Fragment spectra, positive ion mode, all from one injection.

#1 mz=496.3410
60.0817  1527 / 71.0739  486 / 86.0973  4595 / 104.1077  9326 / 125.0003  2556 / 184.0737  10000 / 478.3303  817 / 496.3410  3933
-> Fragments are those of a lysophosphatidylcholine. Mass fits LPC 16:0, C24H50NO7P, as [M+H]+. The spectrum gives chain length, not branching or attachment site. tR 89 s. Energy setting: 40.
Fragment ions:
- 60.0817: C3H10N+
- 86.0973: C5H12N+
- 104.1077: C5H14NO+
- 125.0003: C2H6O4P+
- 184.0737: C5H15NO4P+
- 496.3410: C24H51NO7P+ precursor

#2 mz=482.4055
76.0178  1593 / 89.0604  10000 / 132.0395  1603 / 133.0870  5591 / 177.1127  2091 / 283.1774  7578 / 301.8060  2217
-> Ion C25H56NO7+, likely [M+NH4]+ of C25H52O7; structure open. Likely class: Organooxygen compounds. Estimated probability 0.91. tR 85 s. Energy setting: 40.
Fragment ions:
- 283.1774: C12H27O7+
Chance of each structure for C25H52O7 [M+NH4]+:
- CCCCCCCCCCCCCOCCOCCOCCOCCOCCOCCO 0.28
- CCCCCCCCCCCC(C)OCCOCCOCCOCCOCCOCCO (in silico) 0.06
- something else 0.66

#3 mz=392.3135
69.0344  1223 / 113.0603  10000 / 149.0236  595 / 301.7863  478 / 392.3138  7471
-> Composition C22H43NNaO3+; not identified further. Another ion of the same compound would help confirm this. Estimated probability 0.97. tR 83 s. Energy setting: 40.
Fragment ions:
- 69.0344: C4H5O+
- 113.0603: C6H9O2+
- 392.3138: C22H43NNaO3+ precursor

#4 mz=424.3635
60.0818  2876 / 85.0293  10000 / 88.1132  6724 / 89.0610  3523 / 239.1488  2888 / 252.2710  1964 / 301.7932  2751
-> Composition C22H50NO6+; not identified further. Likely class: Organooxygen compounds. Estimated probability 0.92. tR 86 s. Energy setting: 40.
Fragment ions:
- 85.0293: C4H5O2+

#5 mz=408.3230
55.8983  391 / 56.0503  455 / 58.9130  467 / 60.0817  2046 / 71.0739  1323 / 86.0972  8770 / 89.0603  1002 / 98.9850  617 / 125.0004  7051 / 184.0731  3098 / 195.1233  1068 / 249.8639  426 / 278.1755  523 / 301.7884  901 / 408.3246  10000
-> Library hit: Miltefosine; C21H47NO4P; [M]+; CCCCCCCCCCCCCCCCOP(=O)(O)OCC[N+](C)(C)C. Chain, branch and double-bond positions are not determined. Compound class: Organic nitrogen compounds > Organonitrogen compounds. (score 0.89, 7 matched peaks). tR 84 s. Energy setting: 40.
Fragment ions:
- 56.0503: C3H6N+
- 60.0817: C3H10N+
- 86.0972: C5H12N+
- 98.9850: H4O4P+
- 125.0004: C2H6O4P+
- 408.3246: C21H47NO4P+ precursor

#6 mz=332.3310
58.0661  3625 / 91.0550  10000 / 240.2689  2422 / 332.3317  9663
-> [M]+ of C23H42N: Benzyl-dimethyl-tetradecylammonium, CCCCCCCCCCCCCC[N+](C)(C)Cc1ccccc1, or an isomer much like it. Likely class: Benzene and substituted derivatives. Estimated probability 0.96. tR 93 s. Energy setting: 40.
Fragment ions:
- 58.0661: C3H8N+
- 91.0550: C7H7+
- 332.3317: C23H42N+ precursor
Chance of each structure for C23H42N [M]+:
- Benzyl-dimethyl-tetradecylammonium, CCCCCCCCCCCCCC[N+](C)(C)Cc1ccccc1 0.96
- something else 0.04

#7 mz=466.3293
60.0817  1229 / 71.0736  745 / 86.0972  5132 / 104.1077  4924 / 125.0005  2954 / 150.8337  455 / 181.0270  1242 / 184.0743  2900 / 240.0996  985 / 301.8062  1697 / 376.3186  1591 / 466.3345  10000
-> Lipid LPC O-15:1 (C23H48NO6P, [M+H]+); chains and positions are not fixed. Estimated probability 0.97. tR 79 s. Energy setting: 40.
Fragment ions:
- 60.0817: C3H10N+
- 86.0972: C5H12N+
- 104.1077: C5H14NO+
- 125.0005: C2H6O4P+
- 181.0270: C5H10O5P+
- 184.0743: C5H15NO4P+
- 466.3345: C23H49NO6P+ precursor

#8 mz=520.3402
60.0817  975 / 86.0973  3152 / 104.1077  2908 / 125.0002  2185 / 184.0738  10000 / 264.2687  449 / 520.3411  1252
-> Lipid: LPC 18:2 (C26H50NO7P, [M+H]+). The chain is known only by its carbons and double bonds. tR 76 s. Energy setting: 40.
Fragment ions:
- 60.0817: C3H10N+
- 86.0973: C5H12N+
- 104.1077: C5H14NO+
- 125.0002: C2H6O4P+
- 184.0738: C5H15NO4P+
- 520.3411: C26H51NO7P+ precursor

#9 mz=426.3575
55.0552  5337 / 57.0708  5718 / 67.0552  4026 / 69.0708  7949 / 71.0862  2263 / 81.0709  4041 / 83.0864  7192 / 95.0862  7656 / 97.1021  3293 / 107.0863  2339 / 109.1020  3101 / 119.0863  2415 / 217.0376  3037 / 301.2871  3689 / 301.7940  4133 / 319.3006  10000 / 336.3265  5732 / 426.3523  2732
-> Composition C25H48NO4+; not identified further. Estimated probability 0.99. tR 81 s. Energy setting: 40.
Fragment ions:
- 55.0552: C4H7+
- 57.0708: C4H9+
- 67.0552: C5H7+
- 69.0708: C5H9+
- 71.0862: C5H11+
- 81.0709: C6H9+
- 83.0864: C6H11+
- 95.0862: C7H11+
- 97.1021: C7H13+
- 107.0863: C8H11+
- 109.1020: C8H13+
- 119.0863: C9H11+
- 319.3006: C22H39O+

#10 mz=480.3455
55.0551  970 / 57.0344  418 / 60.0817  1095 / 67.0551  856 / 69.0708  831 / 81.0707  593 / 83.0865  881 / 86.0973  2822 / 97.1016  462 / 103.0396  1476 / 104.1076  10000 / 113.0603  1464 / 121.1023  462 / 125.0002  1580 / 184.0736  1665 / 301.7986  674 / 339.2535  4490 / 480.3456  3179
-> Ion C24H51NO6P+, likely [M+H]+ of C24H50NO6P; structure open. Likely class: Glycerophospholipids. Estimated probability 0.90. tR 76 s. Energy setting: 40.
Fragment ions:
- 55.0551: C4H7+
- 57.0344: C3H5O+
- 60.0817: C3H10N+
- 67.0551: C5H7+
- 69.0708: C5H9+
- 81.0707: C6H9+
- 83.0865: C6H11+
- 86.0973: C5H12N+
- 97.1016: C7H13+
- 103.0396: C4H7O3+
- 104.1076: C5H14NO+
- 113.0603: C6H9O2+
- 121.1023: C9H13+
- 125.0002: C2H6O4P+
- 184.0736: C5H15NO4P+
- 480.3456: C24H51NO6P+ precursor

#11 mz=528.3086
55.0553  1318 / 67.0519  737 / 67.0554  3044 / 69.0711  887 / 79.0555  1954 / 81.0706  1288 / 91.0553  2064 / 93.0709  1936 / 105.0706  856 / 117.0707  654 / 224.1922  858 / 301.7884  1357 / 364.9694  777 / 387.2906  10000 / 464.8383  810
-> Level 3: LPE 22:5 | C27H46NO7P | [M+H]+. The chain is known only by its carbons and double bonds. tR 84 s. Energy setting: 40.
Fragment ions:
- 55.0553: C4H7+
- 67.0554: C5H7+
- 69.0711: C5H9+
- 79.0555: C6H7+
- 81.0706: C6H9+
- 91.0553: C7H7+
- 93.0709: C7H9+
- 105.0706: C8H9+
- 117.0707: C9H9+
- 387.2906: C25H39O3+

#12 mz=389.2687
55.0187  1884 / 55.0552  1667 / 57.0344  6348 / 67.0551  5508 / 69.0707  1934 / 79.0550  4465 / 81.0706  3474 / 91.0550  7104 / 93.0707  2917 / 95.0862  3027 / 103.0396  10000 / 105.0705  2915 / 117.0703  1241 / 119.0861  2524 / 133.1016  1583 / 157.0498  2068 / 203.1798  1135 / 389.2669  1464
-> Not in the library, but it fragments like FA 20:4 amide of threonine offset by -17.0265 = -H3N. That gives C24H37O4+. Treat the relationship as a lead only. tR 79 s. Energy setting: 40.
Fragment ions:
- 55.0552: C4H7+
- 57.0344: C3H5O+
- 67.0551: C5H7+
- 69.0707: C5H9+
- 79.0550: C6H7+
- 81.0706: C6H9+
- 91.0550: C7H7+
- 93.0707: C7H9+
- 95.0862: C7H11+
- 103.0396: C4H7O3+
- 105.0705: C8H9+
- 117.0703: C9H9+
- 119.0861: C9H11+
- 133.1016: C10H13+
- 203.1798: C15H23+
- 389.2669: C24H37O4+ precursor

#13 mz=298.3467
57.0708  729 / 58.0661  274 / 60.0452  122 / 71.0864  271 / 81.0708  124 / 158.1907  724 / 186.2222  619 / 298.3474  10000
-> Composition C20H44N+; not identified further. Likely class: Organonitrogen compounds. Estimated probability 1.00. tR 77 s. Energy setting: 40.
Fragment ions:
- 57.0708: C4H9+
- 58.0661: C3H8N+
- 71.0864: C5H11+
- 158.1907: C10H24N+
- 186.2222: C12H28N+
- 298.3474: C20H44N+ precursor

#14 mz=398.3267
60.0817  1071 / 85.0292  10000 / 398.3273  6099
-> CAR 16:1, C23H43NO4, [M+H]+; acylcarnitine by its class-specific fragments. tR 75 s. Energy setting: 40.
Fragment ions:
- 60.0817: C3H10N+
- 85.0292: C4H5O2+
- 398.3273: C23H44NO4+ precursor

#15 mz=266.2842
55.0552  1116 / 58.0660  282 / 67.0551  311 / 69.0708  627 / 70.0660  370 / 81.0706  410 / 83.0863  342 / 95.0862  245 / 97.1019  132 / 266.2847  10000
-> Composition C18H36N+; not identified further. Possibly formed in the source. Estimated probability 1.00. tR 78 s. Energy setting: 40.
Fragment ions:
- 55.0552: C4H7+
- 58.0660: C3H8N+
- 67.0551: C5H7+
- 69.0708: C5H9+
- 70.0660: C4H8N+
- 81.0706: C6H9+
- 83.0863: C6H11+
- 95.0862: C7H11+
- 97.1019: C7H13+
- 266.2847: C18H36N+ precursor

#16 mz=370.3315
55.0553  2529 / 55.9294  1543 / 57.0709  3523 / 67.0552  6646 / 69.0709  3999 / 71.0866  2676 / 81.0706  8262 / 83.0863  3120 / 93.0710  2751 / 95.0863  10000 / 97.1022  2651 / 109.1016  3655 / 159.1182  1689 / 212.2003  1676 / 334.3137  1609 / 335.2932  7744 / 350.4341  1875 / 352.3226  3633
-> Composition C22H44NO3+; not identified further. Estimated probability 0.99. tR 79 s. Energy setting: 40.
Fragment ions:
- 55.0553: C4H7+
- 57.0709: C4H9+
- 67.0552: C5H7+
- 69.0709: C5H9+
- 71.0866: C5H11+
- 81.0706: C6H9+
- 83.0863: C6H11+
- 93.0710: C7H9+
- 95.0863: C7H11+
- 97.1022: C7H13+
- 109.1016: C8H13+
- 159.1182: C12H15+
- 334.3137: C22H40NO+
- 352.3226: C22H42NO2+

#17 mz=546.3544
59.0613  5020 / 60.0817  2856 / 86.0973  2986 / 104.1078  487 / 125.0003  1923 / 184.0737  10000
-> LPC 20:3, C28H52NO7P, [M+H]+; lysophosphatidylcholine by its class-specific fragments. The chain is known only by its carbons and double bonds. tR 88 s. Energy setting: 40.
Fragment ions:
- 60.0817: C3H10N+
- 86.0973: C5H12N+
- 104.1078: C5H14NO+
- 125.0003: C2H6O4P+
- 184.0737: C5H15NO4P+

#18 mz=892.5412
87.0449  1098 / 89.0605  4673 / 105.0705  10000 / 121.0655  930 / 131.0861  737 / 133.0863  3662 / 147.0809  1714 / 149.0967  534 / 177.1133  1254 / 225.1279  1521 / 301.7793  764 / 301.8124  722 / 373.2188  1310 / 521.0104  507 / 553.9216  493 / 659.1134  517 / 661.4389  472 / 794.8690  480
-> Ion C48H78NO14+, likely [M+NH4]+ of C48H74O14; structure open. Likely class: Benzene and substituted derivatives. Estimated probability 0.92. tR 77 s. Energy setting: 40.
Fragment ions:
- 87.0449: C4H7O2+
- 105.0705: C8H9+
- 121.0655: C8H9O+
- 131.0861: C10H11+
- 147.0809: C10H11O+
- 149.0967: C10H13O+
- 225.1279: C16H17O+
- 373.2188: C26H29O2+
- 661.4389: C31H65O14+
Chance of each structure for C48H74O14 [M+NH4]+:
- CC(c1ccccc1)c1ccc(OCCOCCOCCOCCOCCOCCOCCOCCOCCOCCOCCOCCOCCO)c(C(C)c2ccccc2)c1 0.30
- something else 0.70

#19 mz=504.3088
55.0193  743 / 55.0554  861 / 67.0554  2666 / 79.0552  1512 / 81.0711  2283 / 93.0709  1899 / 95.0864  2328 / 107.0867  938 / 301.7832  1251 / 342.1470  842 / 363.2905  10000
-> [M+H]+ of LPE 20:3, C25H46NO7P (rule-based lipid annotation). tR 82 s. Energy setting: 40.
Fragment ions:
- 55.0554: C4H7+
- 67.0554: C5H7+
- 79.0552: C6H7+
- 81.0711: C6H9+
- 93.0709: C7H9+
- 95.0864: C7H11+
- 107.0867: C8H11+
- 363.2905: C23H39O3+

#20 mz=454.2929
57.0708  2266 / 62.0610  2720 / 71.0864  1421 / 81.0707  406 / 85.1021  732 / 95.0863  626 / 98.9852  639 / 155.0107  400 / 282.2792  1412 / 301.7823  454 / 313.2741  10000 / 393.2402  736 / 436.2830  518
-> Fragments are those of a lysophosphatidylethanolamine. Mass fits LPE 16:0, C21H44NO7P, as [M+H]+. tR 91 s. Energy setting: 40.
Fragment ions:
- 57.0708: C4H9+
- 62.0610: C2H8NO+
- 71.0864: C5H11+
- 81.0707: C6H9+
- 85.1021: C6H13+
- 95.0863: C7H11+
- 98.9852: H4O4P+
- 155.0107: C3H8O5P+

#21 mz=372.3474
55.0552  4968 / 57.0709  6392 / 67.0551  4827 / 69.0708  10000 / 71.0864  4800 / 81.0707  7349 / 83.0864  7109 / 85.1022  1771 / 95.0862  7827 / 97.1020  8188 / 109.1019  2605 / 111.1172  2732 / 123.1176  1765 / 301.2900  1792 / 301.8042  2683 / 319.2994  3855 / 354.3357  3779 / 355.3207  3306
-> Composition C22H46NO3+; not identified further. Estimated probability 0.99. tR 83 s. Energy setting: 40.
Fragment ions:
- 55.0552: C4H7+
- 57.0709: C4H9+
- 67.0551: C5H7+
- 69.0708: C5H9+
- 71.0864: C5H11+
- 81.0707: C6H9+
- 83.0864: C6H11+
- 85.1022: C6H13+
- 95.0862: C7H11+
- 97.1020: C7H13+
- 109.1019: C8H13+
- 111.1172: C8H15+
- 123.1176: C9H15+
- 301.2900: C22H37+

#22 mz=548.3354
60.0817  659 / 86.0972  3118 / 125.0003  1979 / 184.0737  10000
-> Composition C27H51NO8P+; not identified further. Estimated probability 0.94. tR 87 s. Energy setting: 40.
Fragment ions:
- 60.0817: C3H10N+
- 86.0972: C5H12N+
- 125.0003: C2H6O4P+
- 184.0737: C5H15NO4P+

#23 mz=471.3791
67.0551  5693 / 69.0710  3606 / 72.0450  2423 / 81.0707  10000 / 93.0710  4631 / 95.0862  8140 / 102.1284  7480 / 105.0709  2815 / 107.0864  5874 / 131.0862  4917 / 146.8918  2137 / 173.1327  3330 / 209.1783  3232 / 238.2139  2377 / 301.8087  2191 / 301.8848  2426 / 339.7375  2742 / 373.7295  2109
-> Level 4: C26H50N2O5 | [M+H]+. tR 83 s. Energy setting: 40.
Fragment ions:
- 67.0551: C5H7+
- 69.0710: C5H9+
- 72.0450: C3H6NO+
- 81.0707: C6H9+
- 93.0710: C7H9+
- 95.0862: C7H11+
- 102.1284: C6H16N+
- 105.0709: C8H9+
- 107.0864: C8H11+
- 131.0862: C10H11+
- 173.1327: C13H17+

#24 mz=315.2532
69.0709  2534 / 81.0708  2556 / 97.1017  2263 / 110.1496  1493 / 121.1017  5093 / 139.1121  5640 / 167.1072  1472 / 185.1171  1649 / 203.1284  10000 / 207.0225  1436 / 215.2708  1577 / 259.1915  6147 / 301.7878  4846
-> Formula C18H34O4, ion [M+H]+. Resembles Dibutyl sebacate (CCCCOC(=O)CCCCCCCCC(=O)OCCCC) but not peak for peak; possibly an isomer. Belongs to Fatty Acyls. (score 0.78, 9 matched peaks). tR 82 s. Energy setting: 40.
Fragment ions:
- 69.0709: C5H9+
- 81.0708: C6H9+
- 97.1017: C7H13+
- 121.1017: C9H13+
- 139.1121: C9H15O+
- 167.1072: C10H15O2+
- 203.1284: C10H19O4+
- 259.1915: C14H27O4+

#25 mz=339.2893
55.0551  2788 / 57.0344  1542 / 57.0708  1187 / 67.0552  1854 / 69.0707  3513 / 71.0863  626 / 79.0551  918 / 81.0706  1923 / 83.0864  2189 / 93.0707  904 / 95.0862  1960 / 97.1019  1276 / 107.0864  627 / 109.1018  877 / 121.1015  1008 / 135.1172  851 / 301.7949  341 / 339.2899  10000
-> Composition C21H39O3+; not identified further. Likely class: Glycerolipids. Estimated probability 1.00. tR 95 s. Energy setting: 40.
Fragment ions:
- 55.0551: C4H7+
- 57.0344: C3H5O+
- 57.0708: C4H9+
- 67.0552: C5H7+
- 69.0707: C5H9+
- 71.0863: C5H11+
- 79.0551: C6H7+
- 81.0706: C6H9+
- 83.0864: C6H11+
- 93.0707: C7H9+
- 95.0862: C7H11+
- 97.1019: C7H13+
- 107.0864: C8H11+
- 109.1018: C8H13+
- 121.1015: C9H13+
- 135.1172: C10H15+
- 339.2899: C21H39O3+ precursor

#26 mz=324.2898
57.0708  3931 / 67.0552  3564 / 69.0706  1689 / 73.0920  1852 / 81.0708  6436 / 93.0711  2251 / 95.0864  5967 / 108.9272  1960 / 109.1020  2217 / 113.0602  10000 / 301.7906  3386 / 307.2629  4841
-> Composition C20H38NO2+; not identified further. Estimated probability 0.99. tR 87 s. Energy setting: 40.
Fragment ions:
- 57.0708: C4H9+
- 67.0552: C5H7+
- 69.0706: C5H9+
- 81.0708: C6H9+
- 93.0711: C7H9+
- 95.0864: C7H11+
- 109.1020: C8H13+
- 113.0602: C6H9O2+

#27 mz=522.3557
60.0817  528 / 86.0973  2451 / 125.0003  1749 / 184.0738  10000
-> Level 3: LPC 18:1 | C26H52NO7P | [M+H]+. The chain is known only by its carbons and double bonds. tR 93 s. Energy setting: 40.
Fragment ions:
- 60.0817: C3H10N+
- 86.0973: C5H12N+
- 125.0003: C2H6O4P+
- 184.0738: C5H15NO4P+

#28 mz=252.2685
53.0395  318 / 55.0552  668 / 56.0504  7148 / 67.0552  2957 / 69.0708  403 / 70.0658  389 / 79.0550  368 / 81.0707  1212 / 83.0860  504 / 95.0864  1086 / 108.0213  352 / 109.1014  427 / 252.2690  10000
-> Composition C17H34N+; not identified further. Estimated probability 0.99. tR 80 s. Energy setting: 40.
Fragment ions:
- 53.0395: C4H5+
- 55.0552: C4H7+
- 56.0504: C3H6N+
- 67.0552: C5H7+
- 69.0708: C5H9+
- 70.0658: C4H8N+
- 79.0550: C6H7+
- 81.0707: C6H9+
- 83.0860: C6H11+
- 95.0864: C7H11+
- 109.1014: C8H13+
- 252.2690: C17H34N+ precursor

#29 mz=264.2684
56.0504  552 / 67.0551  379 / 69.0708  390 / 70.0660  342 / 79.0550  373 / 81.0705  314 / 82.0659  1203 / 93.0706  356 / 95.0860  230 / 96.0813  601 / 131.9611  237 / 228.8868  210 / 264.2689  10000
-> Composition C18H34N+; not identified further. Estimated probability 0.98. tR 81 s. Energy setting: 40.
Fragment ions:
- 56.0504: C3H6N+
- 67.0551: C5H7+
- 69.0708: C5H9+
- 70.0660: C4H8N+
- 79.0550: C6H7+
- 81.0705: C6H9+
- 82.0659: C5H8N+
- 93.0706: C7H9+
- 95.0860: C7H11+
- 96.0813: C6H10N+
- 264.2689: C18H34N+ precursor

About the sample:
Sample origin: Homo sapiens; Rickettsia parkeri
Mass spectrometer: Thermo Q Exactive HF hybrid Orbitrap
Treatment: Rickettsia parkeri infection
Strain: A549
Time: 4 days
Material: A549 cells
Project: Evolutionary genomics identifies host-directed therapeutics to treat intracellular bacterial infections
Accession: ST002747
